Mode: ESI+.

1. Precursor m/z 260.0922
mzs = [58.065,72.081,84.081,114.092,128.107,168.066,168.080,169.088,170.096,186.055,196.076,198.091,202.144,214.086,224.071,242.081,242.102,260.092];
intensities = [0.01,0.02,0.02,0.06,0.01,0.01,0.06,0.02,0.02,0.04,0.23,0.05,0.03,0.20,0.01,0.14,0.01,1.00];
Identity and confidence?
Likely formula C14H13NO4 ([M+H]+, ion C14H14NO4+). RT = 133 s.
Ranked candidates for C14H13NO4 [M+H]+: O=C(O)c1cccc2c1NC(C(=O)O)C1CC=CC21, p=11% | not listed, p=89%
Assigned peaks: 58.065 = C3H8N+ | 168.080 = C12H10N+ loss of C2H4O4 | 170.096 = C12H12N+ loss of C2H2O4 | 186.055 = C11H8NO2+ loss of C3H6O2 | 196.076 = C13H10NO+ loss of CH2O2 + H2O | 198.091 = C13H12NO+ loss of CH2O3 | 214.086 = C13H12NO2+ loss of CH2O2 | 224.071 = C14H10NO2+ loss of 2 H2O | 242.081 = C14H12NO3+ loss of H2O | 260.092 = precursor

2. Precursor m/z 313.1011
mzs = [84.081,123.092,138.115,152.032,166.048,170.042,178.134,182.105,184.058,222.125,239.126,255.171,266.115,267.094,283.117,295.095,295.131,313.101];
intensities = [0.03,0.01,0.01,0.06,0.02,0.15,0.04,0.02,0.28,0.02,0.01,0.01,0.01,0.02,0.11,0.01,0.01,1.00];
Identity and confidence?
Likely formula C11H18N2O7 ([M+Na]+, ion C11H18N2NaO7+). Likely class: Carboxylic acids and derivatives. RT = 133 s.
Assigned peaks: 84.081 = C5H10N+ | 123.092 = C7H11N2+ loss of C4H7NaO7 | 152.032 = C5H7NNaO3+ loss of C6H11NO4 | 166.048 = C6H9NNaO3+ loss of C5H9NO4 | 170.042 = C5H9NNaO4+ loss of C6H9NO3 | 184.058 = C6H11NNaO4+ loss of C5H7NO3 | 267.094 = C10H16N2NaO5+ loss of CH2O2 | 313.101 = precursor

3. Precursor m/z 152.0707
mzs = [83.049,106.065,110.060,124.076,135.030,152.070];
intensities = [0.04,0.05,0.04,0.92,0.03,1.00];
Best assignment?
Composition C8H10NO2+; not identified further. Likely class: Pyridines and derivatives. RT = 126 s.
Assigned peaks: 106.065 = C7H8N+ loss of CH2O2 | 110.060 = C6H8NO+ loss of C2H2O | 124.076 = C7H10NO+ loss of CO | 152.070 = precursor

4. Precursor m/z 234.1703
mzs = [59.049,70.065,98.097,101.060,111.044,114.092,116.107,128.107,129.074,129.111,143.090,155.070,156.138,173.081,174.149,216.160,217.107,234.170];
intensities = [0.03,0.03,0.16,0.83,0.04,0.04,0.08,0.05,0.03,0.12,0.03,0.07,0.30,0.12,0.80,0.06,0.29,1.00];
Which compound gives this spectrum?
Likely formula C11H23NO4 ([M+H]+, ion C11H24NO4+). Likely class: Carboxylic acids and derivatives. RT = 108 s.
Assigned peaks: 98.097 = C6H12N+ loss of C5H12O4 | 101.060 = C5H9O2+ loss of C6H15NO2 | 111.044 = C6H7O2+ loss of C5H17NO2 | 114.092 = C6H12NO+ loss of C5H12O3 | 116.107 = C6H14NO+ loss of C5H10O3 | 128.107 = C7H14NO+ loss of C4H10O3 | 156.138 = C9H18NO+ loss of C2H6O3 | 174.149 = C9H20NO2+ loss of C2H4O2 | 216.160 = C11H22NO3+ loss of H2O | 234.170 = precursor

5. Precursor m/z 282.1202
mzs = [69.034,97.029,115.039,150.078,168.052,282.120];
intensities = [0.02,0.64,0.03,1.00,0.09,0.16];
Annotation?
Composition C11H16N5O4+; not identified further. Likely class: Purine nucleosides. RT = 129 s.
Assigned peaks: 97.029 = C5H5O2+ loss of C6H11N5O2 | 150.078 = C6H8N5+ loss of C5H8O4 | 168.052 = C5H6N5O2+ loss of C6H10O2 | 282.120 = precursor

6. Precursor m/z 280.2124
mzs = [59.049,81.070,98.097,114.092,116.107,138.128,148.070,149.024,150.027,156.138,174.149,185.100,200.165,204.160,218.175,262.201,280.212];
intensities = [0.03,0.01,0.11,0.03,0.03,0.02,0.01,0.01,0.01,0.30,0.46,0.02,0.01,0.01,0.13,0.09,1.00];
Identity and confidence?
Likely formula C13H29NO5 ([M+H]+, ion C13H30NO5+). RT = 131 s.
Assigned peaks: 59.049 = C3H7O+ | 98.097 = C6H12N+ loss of C7H18O5 | 114.092 = C6H12NO+ loss of C7H18O4 | 116.107 = C6H14NO+ loss of C7H16O4 | 138.128 = C9H16N+ loss of C4H14O5 | 174.149 = C9H20NO2+ loss of C4H10O3 | 218.175 = C11H24NO3+ loss of C2H6O2 | 262.201 = C13H28NO4+ loss of H2O | 280.212 = precursor

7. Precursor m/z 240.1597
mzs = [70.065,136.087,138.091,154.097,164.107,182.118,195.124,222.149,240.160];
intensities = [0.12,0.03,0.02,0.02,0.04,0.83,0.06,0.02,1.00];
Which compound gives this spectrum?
Likely formula C13H21NO3 ([M+H]+, ion C13H22NO3+). RT = 114 s.
Assigned peaks: 70.065 = C4H8N+ loss of C9H14O3 | 164.107 = C10H14NO+ loss of C3H8O2 | 182.118 = C10H16NO2+ loss of C3H6O | 240.160 = precursor

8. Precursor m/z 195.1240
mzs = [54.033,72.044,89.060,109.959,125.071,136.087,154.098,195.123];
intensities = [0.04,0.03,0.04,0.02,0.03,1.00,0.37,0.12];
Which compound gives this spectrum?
Composition C9H15N4O+; not identified further. RT = 115 s.
Assigned peaks: 54.033 = C3H4N+ loss of C6H11N3O | 136.087 = C7H10N3+ loss of C2H5NO | 154.098 = C7H12N3O+ loss of C2H3N | 195.123 = precursor

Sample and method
Species named by the depositors: Cyanobacteria
MS platform: Q Exactive
Preparation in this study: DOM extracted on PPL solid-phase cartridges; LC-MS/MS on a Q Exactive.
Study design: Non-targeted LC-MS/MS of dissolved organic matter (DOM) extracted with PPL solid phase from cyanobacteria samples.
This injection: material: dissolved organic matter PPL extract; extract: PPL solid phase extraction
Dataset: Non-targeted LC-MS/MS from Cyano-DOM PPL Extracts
